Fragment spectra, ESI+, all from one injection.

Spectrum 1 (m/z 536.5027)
- (109.101 7%) (C8H13+)
- (252.268 5%)
- (256.263 9%) (C16H34NO+)
- (262.253 29%) (C18H32N+)
- (263.237 16%) (C18H31O+)
- (268.263 5%) (C17H34NO+)
- (280.263 100%) (C18H34NO+)
- (298.273 27%) (C18H36NO2+)
- (308.294 8%)
- (518.493 5%) (C34H64NO2+ (H2O lost))
Identity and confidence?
Level 3: C34H65NO3 | [M+H]+ | Cer 18:2;O2/16:0 or isomer. RT = 8.1 min

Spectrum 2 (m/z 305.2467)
- (105.070 35%) (C8H9+)
- (107.086 94%) (C8H11+)
- (109.101 29%) (C8H13+)
- (119.086 30%) (C9H11+)
- (121.101 100%)
- (135.117 44%) (C10H15+)
- (149.132 29%) (C11H17+)
- (163.148 49%) (C12H19+)
- (235.169 27%) (C15H23O2+ (C5H10 lost))
- (305.247 51%) (C20H33O2+ (precursor))
Best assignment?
[M+H]+ of C20H32O2. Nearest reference: FA 20:4; the fit is partial. RT = 7.2 min

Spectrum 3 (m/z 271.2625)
- (103.076 60%) (C5H11O2+)
- (107.086 8%) (C8H11+)
- (109.101 7%) (C8H13+)
- (117.091 31%) (C6H13O2+)
- (121.101 10%)
- (131.107 8%) (C7H15O2+)
- (135.116 10%) (C10H15+)
- (149.132 8%) (C11H17+)
- (163.147 6%)
- (271.263 100%) (C17H35O2+ (precursor))
Which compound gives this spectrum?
C17H34O2, [M+H]+: Methyl hexadecanoate or an isomer (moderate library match). CCCCCCCCCCCCCCCC(=O)OC Branching and double-bond position are not determined by this spectrum. RT = 7.8 min

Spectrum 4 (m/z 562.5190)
- (109.101 11%) (C8H13+)
- (121.101 11%)
- (135.117 10%) (C10H15+)
- (227.200 15%)
- (228.203 10%)
- (250.252 13%) (C17H32N+)
- (262.252 100%) (C18H32N+)
- (263.237 14%) (C18H31O+)
- (280.263 88%) (C18H34NO+)
- (298.274 19%)
What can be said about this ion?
[M+H]+ of C36H67NO3. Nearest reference: Cer 18:2;O2/18:1; the fit is partial. Double-bond positions are not determined. RT = 8.2 min

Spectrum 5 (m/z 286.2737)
- (107.086 3%) (C8H11+)
- (109.101 3%) (C8H13+)
- (121.101 4%)
- (135.117 3%) (C10H15+)
- (170.126 2%)
- (238.252 23%) (C16H32N+ (CH4O2 lost))
- (250.252 17%) (C17H32N+ (2 H2O lost))
- (268.263 100%) (C17H34NO+ (H2O lost))
Annotation?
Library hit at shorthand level: SPB 17:1;O2 | C17H35NO2 | [M+H]+. The places of the oxygens and of any double bond are not determined. Belongs to sphingoid base. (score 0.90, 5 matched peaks). RT = 4.6 min

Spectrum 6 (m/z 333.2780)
- (105.070 53%) (C8H9+)
- (107.086 83%) (C8H11+)
- (119.086 36%) (C9H11+)
- (121.101 100%)
- (133.101 26%) (C10H13+)
- (135.117 40%) (C10H15+)
- (147.117 26%) (C11H15+)
- (221.153 23%) (C14H21O2+)
- (235.169 24%) (C15H23O2+ (C7H14 lost))
- (333.279 38%) (C22H37O2+ (precursor))
Which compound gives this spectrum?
Tentative: FA 22:4 (C22H36O2, [M+H]+). RT = 7.7 min

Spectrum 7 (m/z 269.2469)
- (107.086 39%) (C8H11+)
- (109.101 36%) (C8H13+)
- (111.117 29%) (C8H15+)
- (121.101 72%)
- (123.117 30%) (C9H15+)
- (135.117 100%) (C10H15+)
- (149.132 67%)
- (163.148 42%)
- (219.210 96%) (C16H27+ (CH6O2 lost))
- (237.221 40%) (C16H29O+ (CH4O lost))
Which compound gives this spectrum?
Level 3: C17H32O2 | [M+H]+ | FA 16:1 methyl ester or isomer. The chain is known only by its carbons and double bonds. RT = 7.4 min

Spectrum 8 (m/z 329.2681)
- (107.086 30%) (C8H11+)
- (109.101 23%) (C8H13+)
- (121.101 100%)
- (123.117 25%) (C9H15+)
- (135.117 79%) (C10H15+)
- (137.132 19%) (C10H17+)
- (149.132 34%) (C11H17+)
- (219.210 66%) (C16H27+)
- (237.221 27%) (C16H29O+ (C3H8O3 lost))
- (311.257 20%) (C19H35O3+ (H2O lost))
What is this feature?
Tentative: MG 16:1 (C19H36O4, [M+H]+). RT = 6.1 min

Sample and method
Listed for the study as a whole: Homo sapiens, Felis catus
Instrument: qExactive
Preparation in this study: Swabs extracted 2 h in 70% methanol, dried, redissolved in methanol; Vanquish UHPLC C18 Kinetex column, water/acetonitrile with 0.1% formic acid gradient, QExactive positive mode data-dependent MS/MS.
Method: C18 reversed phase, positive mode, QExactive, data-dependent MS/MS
Extract: 70% methanol swab extract
Study: Fermentation Festival Samples GNPS
